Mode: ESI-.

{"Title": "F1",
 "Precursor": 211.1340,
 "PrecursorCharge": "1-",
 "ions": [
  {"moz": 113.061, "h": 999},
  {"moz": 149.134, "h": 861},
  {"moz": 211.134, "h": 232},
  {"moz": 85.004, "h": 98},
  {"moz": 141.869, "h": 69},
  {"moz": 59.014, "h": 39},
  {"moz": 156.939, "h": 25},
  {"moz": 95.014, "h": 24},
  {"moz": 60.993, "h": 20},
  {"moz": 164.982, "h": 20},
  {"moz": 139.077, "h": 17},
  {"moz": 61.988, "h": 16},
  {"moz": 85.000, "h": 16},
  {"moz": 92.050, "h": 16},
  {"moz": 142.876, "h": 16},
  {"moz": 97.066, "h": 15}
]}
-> Likely formula C12H20O3 ([M-H]-, ion C12H19O3-). Estimated probability 0.91. Energy setting: 27.5.

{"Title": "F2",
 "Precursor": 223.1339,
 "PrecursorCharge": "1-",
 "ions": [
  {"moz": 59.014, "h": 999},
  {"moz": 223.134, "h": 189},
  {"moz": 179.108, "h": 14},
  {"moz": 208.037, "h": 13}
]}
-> Ion formula C13H19O3-; adduct and structure open. Estimated probability 1.00. Energy setting: 27.5.

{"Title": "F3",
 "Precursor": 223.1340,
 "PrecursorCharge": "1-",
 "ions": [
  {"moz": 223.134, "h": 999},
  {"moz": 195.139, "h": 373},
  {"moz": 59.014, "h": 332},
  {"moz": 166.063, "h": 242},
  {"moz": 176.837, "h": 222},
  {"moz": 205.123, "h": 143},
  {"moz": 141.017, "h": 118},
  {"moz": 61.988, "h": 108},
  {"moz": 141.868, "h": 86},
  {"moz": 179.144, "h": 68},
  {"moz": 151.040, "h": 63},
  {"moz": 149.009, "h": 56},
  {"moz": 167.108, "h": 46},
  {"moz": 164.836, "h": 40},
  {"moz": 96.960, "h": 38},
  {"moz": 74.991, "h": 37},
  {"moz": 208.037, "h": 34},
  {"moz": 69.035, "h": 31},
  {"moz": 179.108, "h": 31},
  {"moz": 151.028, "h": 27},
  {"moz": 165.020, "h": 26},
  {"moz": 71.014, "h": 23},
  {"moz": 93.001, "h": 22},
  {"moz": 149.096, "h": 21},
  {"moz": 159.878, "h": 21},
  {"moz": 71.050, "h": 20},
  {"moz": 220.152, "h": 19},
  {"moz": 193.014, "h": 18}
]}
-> Ion formula C13H19O3-; adduct and structure open. Estimated probability 1.00. Energy setting: 27.5.

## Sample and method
Organism listed for the study: Pinellia ternata
MS platform: Q Exactive
Dataset: Reference metabolome of Pinellia ternata, several tissues, redundant spectra removed
